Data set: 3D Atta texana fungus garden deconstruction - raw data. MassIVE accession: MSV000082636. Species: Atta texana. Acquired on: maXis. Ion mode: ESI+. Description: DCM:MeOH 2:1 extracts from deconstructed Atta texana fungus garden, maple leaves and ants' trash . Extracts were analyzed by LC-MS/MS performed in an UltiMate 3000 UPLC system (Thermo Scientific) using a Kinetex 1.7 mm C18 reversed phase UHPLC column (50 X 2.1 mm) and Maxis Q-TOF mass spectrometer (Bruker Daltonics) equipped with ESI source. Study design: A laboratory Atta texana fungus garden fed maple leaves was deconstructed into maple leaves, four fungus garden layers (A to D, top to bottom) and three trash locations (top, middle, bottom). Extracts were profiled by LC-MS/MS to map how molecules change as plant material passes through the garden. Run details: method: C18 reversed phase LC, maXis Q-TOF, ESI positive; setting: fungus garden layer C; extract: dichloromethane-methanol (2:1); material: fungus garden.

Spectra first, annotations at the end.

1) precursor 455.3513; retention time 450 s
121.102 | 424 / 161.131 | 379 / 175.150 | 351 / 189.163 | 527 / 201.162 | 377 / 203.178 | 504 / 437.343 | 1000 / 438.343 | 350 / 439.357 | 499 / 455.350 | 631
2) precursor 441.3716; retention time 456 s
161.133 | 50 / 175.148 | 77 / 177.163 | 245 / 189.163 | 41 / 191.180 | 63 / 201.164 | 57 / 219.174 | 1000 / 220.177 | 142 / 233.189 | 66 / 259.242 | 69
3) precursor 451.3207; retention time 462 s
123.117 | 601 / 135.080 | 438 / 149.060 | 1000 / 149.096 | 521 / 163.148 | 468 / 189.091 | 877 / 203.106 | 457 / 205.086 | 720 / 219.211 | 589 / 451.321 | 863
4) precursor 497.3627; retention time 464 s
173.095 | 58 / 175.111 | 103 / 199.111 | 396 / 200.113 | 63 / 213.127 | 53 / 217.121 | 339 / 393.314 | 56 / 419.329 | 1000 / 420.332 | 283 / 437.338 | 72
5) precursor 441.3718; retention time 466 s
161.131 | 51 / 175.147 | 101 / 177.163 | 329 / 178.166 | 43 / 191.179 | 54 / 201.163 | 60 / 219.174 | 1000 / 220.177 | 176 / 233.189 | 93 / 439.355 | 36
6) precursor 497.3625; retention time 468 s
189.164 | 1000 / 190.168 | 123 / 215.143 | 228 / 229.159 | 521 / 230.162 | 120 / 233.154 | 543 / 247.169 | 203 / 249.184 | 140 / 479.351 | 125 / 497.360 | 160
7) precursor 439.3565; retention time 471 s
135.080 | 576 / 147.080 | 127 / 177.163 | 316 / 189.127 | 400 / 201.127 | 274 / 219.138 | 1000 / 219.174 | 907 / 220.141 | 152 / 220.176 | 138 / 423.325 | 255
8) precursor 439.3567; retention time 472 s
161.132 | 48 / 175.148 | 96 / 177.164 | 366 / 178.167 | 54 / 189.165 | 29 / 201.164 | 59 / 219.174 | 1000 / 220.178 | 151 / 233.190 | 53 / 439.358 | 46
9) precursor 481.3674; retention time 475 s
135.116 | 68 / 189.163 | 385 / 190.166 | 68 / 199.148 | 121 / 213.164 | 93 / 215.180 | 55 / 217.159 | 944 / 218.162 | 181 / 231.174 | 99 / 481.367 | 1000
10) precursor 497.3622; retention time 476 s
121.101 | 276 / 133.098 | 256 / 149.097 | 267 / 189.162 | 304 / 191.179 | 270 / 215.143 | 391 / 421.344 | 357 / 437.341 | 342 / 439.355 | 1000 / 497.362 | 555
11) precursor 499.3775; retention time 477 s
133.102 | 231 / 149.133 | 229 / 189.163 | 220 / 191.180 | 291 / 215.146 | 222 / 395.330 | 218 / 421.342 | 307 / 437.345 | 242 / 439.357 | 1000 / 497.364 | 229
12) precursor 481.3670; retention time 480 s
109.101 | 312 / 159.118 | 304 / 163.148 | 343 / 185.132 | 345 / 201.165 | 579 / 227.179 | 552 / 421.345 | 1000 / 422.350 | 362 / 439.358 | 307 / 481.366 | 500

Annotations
1 (455.3513): Likely formula C30H46O3 ([M+H]+, ion C30H47O3+).
Peak assignments: m/z 161.131 C12H17+; m/z 189.163 C14H21+; m/z 203.178 C15H23+; m/z 437.343 C30H45O2+ (H2O lost); m/z 455.350 C30H47O3+ precursor
2 (441.3716): Ion formula C30H49O2+; adduct and structure open.
Peak assignments: m/z 161.133 C12H17+; m/z 175.148 C13H19+; m/z 177.163 C13H21+; m/z 189.163 C14H21+; m/z 191.180 C14H23+; m/z 201.164 C15H21+; m/z 219.174 C15H23O+; m/z 233.189 C16H25O+; m/z 259.242 C19H31+
3 (451.3207): Tentative composition C30H43O3+.
Peak assignments: m/z 123.117 C9H15+; m/z 135.080 C9H11O+; m/z 149.060 C9H9O2+; m/z 149.096 C10H13O+; m/z 163.148 C12H19+; m/z 189.091 C12H13O2+; m/z 203.106 C13H15O2+; m/z 205.086 C12H13O3+; m/z 219.211 C16H27+; m/z 451.321 C30H43O3+ precursor
4 (497.3627): Ion formula C32H49O4+; adduct and structure open.
Peak assignments: m/z 173.095 C12H13O+; m/z 175.111 C12H15O+; m/z 199.111 C14H15O+; m/z 213.127 C15H17O+; m/z 217.121 C14H17O2+; m/z 393.314 C28H41O+; m/z 419.329 C30H43O+ (C2H6O3 lost)
5 (441.3718): Ion formula C30H49O2+; adduct and structure open.
Peak assignments: m/z 161.131 C12H17+; m/z 175.147 C13H19+; m/z 177.163 C13H21+; m/z 191.179 C14H23+; m/z 201.163 C15H21+; m/z 219.174 C15H23O+; m/z 233.189 C16H25O+
6 (497.3625): Ion formula C32H49O4+; adduct and structure open.
Peak assignments: m/z 189.164 C14H21+; m/z 215.143 C15H19O+; m/z 229.159 C16H21O+; m/z 233.154 C15H21O2+; m/z 247.169 C16H23O2+; m/z 249.184 C16H25O2+; m/z 479.351 C32H47O3+ (H2O lost); m/z 497.360 C32H49O4+ precursor
7 (439.3565): Ion formula C30H47O2+; adduct and structure open.
Peak assignments: m/z 135.080 C9H11O+; m/z 147.080 C10H11O+; m/z 177.163 C13H21+; m/z 189.127 C13H17O+; m/z 201.127 C14H17O+; m/z 219.138 C14H19O2+; m/z 219.174 C15H23O+; m/z 423.325 C29H43O2+ (CH4 lost)
8 (439.3567): Ion formula C30H47O2+; adduct and structure open.
Peak assignments: m/z 161.132 C12H17+; m/z 175.148 C13H19+; m/z 177.164 C13H21+; m/z 201.164 C15H21+; m/z 219.174 C15H23O+; m/z 233.190 C16H25O+; m/z 439.358 C30H47O2+ precursor
9 (481.3674): Ion formula C32H49O3+; adduct and structure open.
Peak assignments: m/z 135.116 C10H15+; m/z 189.163 C14H21+; m/z 199.148 C15H19+; m/z 213.164 C16H21+; m/z 215.180 C16H23+; m/z 217.159 C15H21O+; m/z 231.174 C16H23O+; m/z 481.367 C32H49O3+ precursor
10 (497.3622): Ion formula C32H49O4+; adduct and structure open.
Peak assignments: m/z 149.097 C10H13O+; m/z 191.179 C14H23+; m/z 215.143 C15H19O+; m/z 437.341 C30H45O2+ (C2H4O2 lost); m/z 439.355 C30H47O2+ (C2H2O2 lost); m/z 497.362 C32H49O4+ precursor
11 (499.3775): Ion formula C32H51O4+; adduct and structure open.
Peak assignments: m/z 149.133 C11H17+; m/z 191.180 C14H23+; m/z 395.330 C28H43O+; m/z 439.357 C30H47O2+ (C2H4O2 lost)
12 (481.3670): Ion formula C32H49O3+; adduct and structure open.
Peak assignments: m/z 109.101 C8H13+; m/z 159.118 C12H15+; m/z 163.148 C12H19+; m/z 185.132 C14H17+; m/z 227.179 C17H23+; m/z 421.345 C30H45O+ (C2H4O2 lost); m/z 439.358 C30H47O2+ (C2H2O lost); m/z 481.366 C32H49O3+ precursor
